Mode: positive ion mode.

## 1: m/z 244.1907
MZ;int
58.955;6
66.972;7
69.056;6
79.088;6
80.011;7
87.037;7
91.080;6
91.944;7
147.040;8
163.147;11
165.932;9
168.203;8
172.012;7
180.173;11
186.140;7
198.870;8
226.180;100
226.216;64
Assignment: Ion C13H26NO3+, likely [M+H]+ of C13H25NO3; structure open. Estimated probability 0.95. Eluted at 6.4 min.
Possible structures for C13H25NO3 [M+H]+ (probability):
N-Undecanoylglycine, CCCCCCCCCCC(=O)NCC(=O)O: 31%
none of these: 69%
Annotated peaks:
m/z 226.180 C13H24NO2+
m/z 180.173 C12H22N+
m/z 163.147 C12H19+

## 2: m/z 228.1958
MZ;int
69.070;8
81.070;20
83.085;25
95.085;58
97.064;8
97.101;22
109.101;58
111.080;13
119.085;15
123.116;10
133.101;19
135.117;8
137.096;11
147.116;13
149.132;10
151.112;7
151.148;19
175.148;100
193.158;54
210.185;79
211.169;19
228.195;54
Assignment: The ion is C13H26NO2+. Estimated probability 1.00. Eluted at 7.2 min.
Annotated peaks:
m/z 228.195 C13H26NO2+ (precursor)
m/z 211.169 C13H23O2+
m/z 210.185 C13H24NO+
m/z 193.158 C13H21O+
m/z 175.148 C13H19+
m/z 151.148 C11H19+
m/z 151.112 C10H15O+
m/z 149.132 C11H17+
m/z 147.116 C11H15+
m/z 135.117 C10H15+
m/z 133.101 C10H13+
m/z 123.116 C9H15+
m/z 119.085 C9H11+
m/z 111.080 C7H11O+
m/z 109.101 C8H13+
m/z 97.101 C7H13+
m/z 97.064 C6H9O+
m/z 95.085 C7H11+
m/z 83.085 C6H11+
m/z 81.070 C6H9+
m/z 69.070 C5H9+

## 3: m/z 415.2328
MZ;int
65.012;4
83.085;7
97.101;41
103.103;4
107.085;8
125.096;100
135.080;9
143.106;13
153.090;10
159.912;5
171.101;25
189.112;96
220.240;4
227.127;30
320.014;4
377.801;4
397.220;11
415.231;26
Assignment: The ion is C21H35O8+. Estimated probability 0.96. Eluted at 6.9 min.
Annotated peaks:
m/z 415.231 C21H35O8+ (precursor)
m/z 397.220 C21H33O7+
m/z 227.127 C12H19O4+
m/z 189.112 C9H17O4+
m/z 171.101 C9H15O3+
m/z 153.090 C9H13O2+
m/z 143.106 C8H15O2+
m/z 135.080 C9H11O+
m/z 125.096 C8H13O+
m/z 107.085 C8H11+
m/z 97.101 C7H13+
m/z 83.085 C6H11+

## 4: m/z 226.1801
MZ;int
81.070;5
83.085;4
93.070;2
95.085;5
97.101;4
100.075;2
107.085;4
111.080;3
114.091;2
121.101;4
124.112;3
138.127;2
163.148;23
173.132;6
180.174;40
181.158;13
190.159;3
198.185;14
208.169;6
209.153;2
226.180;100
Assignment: The ion is C13H24NO2+. Estimated probability 1.00. Eluted at 6.4 min.
Annotated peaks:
m/z 226.180 C13H24NO2+ (precursor)
m/z 209.153 C13H21O2+
m/z 208.169 C13H22NO+
m/z 198.185 C12H24NO+
m/z 190.159 C13H20N+
m/z 181.158 C12H21O+
m/z 180.174 C12H22N+
m/z 173.132 C13H17+
m/z 163.148 C12H19+
m/z 138.127 C9H16N+
m/z 124.112 C8H14N+
m/z 121.101 C9H13+
m/z 114.091 C6H12NO+
m/z 111.080 C7H11O+
m/z 107.085 C8H11+
m/z 100.075 C5H10NO+
m/z 97.101 C7H13+
m/z 95.085 C7H11+
m/z 93.070 C7H9+
m/z 83.085 C6H11+
m/z 81.070 C6H9+

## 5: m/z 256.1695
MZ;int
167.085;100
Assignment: The ion is C17H22NO+. Estimated probability 0.99. Eluted at 6.3 min.
Annotated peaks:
m/z 167.085 C13H11+

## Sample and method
Instrument: LTQ Orbitrap Elite
Study design: Coastal water and aerosol were sampled near a polluted river mouth and a reference pier to test whether coastal water pollution transfers to the air in sea spray aerosol. Non-targeted LC-MS/MS profiled dissolved organic matter in water and aerosol extracts from several sites.
This injection: method: LC-MS/MS positive mode, LTQ Orbitrap Elite; run type: blank
Data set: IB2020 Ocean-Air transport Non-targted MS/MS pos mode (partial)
